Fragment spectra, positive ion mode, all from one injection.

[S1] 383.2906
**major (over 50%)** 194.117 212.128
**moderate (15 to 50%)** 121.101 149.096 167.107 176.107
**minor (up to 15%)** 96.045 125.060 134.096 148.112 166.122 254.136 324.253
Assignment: C21H39N2O4+; most likely C21H35NO4 as [M+NH4]+. No structure assigned. (p = 0.98). Observed at 6.3 min.

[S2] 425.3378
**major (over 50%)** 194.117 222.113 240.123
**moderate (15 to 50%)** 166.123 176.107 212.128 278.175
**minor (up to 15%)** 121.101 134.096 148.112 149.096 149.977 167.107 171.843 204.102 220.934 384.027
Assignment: C24H45N2O4+; most likely C24H41NO4 as [M+NH4]+. No structure assigned. (p = 0.92). Observed at 7.6 min.

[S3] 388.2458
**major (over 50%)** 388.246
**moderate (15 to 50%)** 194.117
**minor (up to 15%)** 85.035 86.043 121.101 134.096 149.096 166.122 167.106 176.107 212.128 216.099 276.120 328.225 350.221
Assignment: C21H35NNaO4+; most likely C21H35NO4 as [M+Na]+. No structure assigned. This ion alone may not settle the call. (p = 0.92). Observed at 6.3 min.

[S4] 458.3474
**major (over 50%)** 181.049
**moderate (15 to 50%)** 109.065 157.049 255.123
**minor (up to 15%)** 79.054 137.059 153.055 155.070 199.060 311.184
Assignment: The ion is C25H48NO6+. (p = 0.94). Observed at 8.6 min.

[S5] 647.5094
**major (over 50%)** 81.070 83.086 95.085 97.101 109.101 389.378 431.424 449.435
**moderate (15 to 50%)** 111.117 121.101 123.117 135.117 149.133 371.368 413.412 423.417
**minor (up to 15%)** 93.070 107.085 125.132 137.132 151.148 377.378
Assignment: C36H71O9+; most likely C36H70O9 as [M+H]+. No structure assigned. (p = 0.94). Observed at 6.6 min.
Chance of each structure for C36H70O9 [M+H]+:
CC(O)CC(O)CCCCCCCCCCCCCCCCCCCCCCCC(=O)CCOC1OC(CO)C(O)C(O)C1O, p=11%
none of these, p=89%

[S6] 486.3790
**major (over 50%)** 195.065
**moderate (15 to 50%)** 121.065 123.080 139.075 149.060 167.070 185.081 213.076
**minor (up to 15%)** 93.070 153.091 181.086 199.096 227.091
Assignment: C27H52NO6+; most likely C27H48O6 as [M+NH4]+. No structure assigned. (p = 0.94). Observed at 9.3 min.

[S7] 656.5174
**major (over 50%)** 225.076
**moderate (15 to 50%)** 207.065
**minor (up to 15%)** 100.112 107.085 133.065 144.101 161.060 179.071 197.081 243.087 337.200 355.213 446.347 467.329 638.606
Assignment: Not annotated. Observed at 10.9 min.

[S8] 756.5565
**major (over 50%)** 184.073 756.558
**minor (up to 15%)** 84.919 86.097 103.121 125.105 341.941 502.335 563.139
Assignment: [M+H]+ of PC 34:3, C42H78NO8P (rule-based lipid annotation). Observed at 9.3 min.

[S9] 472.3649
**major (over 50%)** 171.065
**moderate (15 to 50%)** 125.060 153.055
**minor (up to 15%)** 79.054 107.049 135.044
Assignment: C26H50NO6+; most likely C26H46O6 as [M+NH4]+. No structure assigned. (p = 0.92). Observed at 8.9 min.

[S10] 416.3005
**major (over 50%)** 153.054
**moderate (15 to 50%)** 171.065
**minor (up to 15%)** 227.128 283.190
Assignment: The ion is C22H42NO6+. Class: Carboxylic acids and derivatives. (p = 0.94). Observed at 7.1 min.

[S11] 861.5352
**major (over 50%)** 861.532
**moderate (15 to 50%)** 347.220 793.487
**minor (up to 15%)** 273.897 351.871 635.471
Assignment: No confident match or formula. Observed at 9.0 min.

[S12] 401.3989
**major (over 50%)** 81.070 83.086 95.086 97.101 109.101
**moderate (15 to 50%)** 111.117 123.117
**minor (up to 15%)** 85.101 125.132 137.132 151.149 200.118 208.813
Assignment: C25H53O3+; most likely C25H52O3 as [M+H]+. No structure assigned. Class: Fatty Acyls. (p = 0.98). Observed at 8.6 min.

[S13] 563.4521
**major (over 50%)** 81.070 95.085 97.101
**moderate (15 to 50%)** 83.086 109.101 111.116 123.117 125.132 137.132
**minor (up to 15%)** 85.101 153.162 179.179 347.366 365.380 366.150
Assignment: C31H63O8+; most likely C31H62O8 as [M+H]+. No structure assigned. (p = 0.96). Observed at 7.9 min.
Chance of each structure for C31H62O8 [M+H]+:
CC(O)CCCCCCCCCCCCCCCCCCCCC(O)CCOC1OC(CO)C(O)C(O)C1O (in silico), p=12%
none of these, p=88%

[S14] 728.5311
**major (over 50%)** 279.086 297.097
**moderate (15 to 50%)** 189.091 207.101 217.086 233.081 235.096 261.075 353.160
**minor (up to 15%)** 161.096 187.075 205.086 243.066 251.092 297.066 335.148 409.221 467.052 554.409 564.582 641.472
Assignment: Unknown. Observed at 10.5 min.

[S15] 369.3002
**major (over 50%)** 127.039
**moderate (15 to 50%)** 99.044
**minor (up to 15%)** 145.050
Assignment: C22H41O4+; most likely C22H40O4 as [M+H]+. No structure assigned. Class: Fatty Acyls. (p = 0.97). Observed at 9.1 min.

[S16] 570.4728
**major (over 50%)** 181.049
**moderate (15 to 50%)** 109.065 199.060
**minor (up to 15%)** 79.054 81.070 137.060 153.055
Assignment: C33H64NO6+; most likely C33H60O6 as [M+NH4]+. No structure assigned. (p = 0.92). Observed at 11.0 min.
Chance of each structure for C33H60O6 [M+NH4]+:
tris(2-ethylhexyl) cyclohexane-1,2,4-tricarboxylate, CCCCC(CC)COC(=O)C1CCC(C(=O)OCC(CC)CCCC)C(C(=O)OCC(CC)CCCC)C1, p=19%
tris(2-ethylhexyl) cyclohexane-1,2,3-tricarboxylate, CCCCC(CC)COC(=O)C1CCCC(C(=O)OCC(CC)CCCC)C1C(=O)OCC(CC)CCCC, p=5%
tris(2-ethylhexyl) cyclohexane-1,3,5-tricarboxylate, CCCCC(CC)COC(=O)C1CC(C(=O)OCC(CC)CCCC)CC(C(=O)OCC(CC)CCCC)C1, p=5%
tris(6-methylheptyl) cyclohexane-1,2,4-tricarboxylate, CC(C)CCCCCOC(=O)C1CCC(C(=O)OCCCCCC(C)C)C(C(=O)OCCCCCC(C)C)C1, p=4%
trioctyl cyclohexane-1,2,4-tricarboxylate, CCCCCCCCOC(=O)C1CCC(C(=O)OCCCCCCCC)C(C(=O)OCCCCCCCC)C1, p=4%
none of these, p=63%

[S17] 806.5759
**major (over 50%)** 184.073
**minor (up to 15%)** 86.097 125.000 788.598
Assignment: Lipid PC 38:6 (C46H80NO8P, [M+H]+); chains and positions are not fixed. (p = 0.96). Observed at 8.9 min.

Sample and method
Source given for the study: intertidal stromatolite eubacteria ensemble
MS platform: Q Exactive
Preparation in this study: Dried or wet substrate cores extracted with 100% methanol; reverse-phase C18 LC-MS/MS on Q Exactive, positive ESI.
Setting: Middle of pool
Material: stromatolite substrate core
Core depth: bottom
Method: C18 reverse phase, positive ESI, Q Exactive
Time: day 1
Extract: methanol (100%)
Study: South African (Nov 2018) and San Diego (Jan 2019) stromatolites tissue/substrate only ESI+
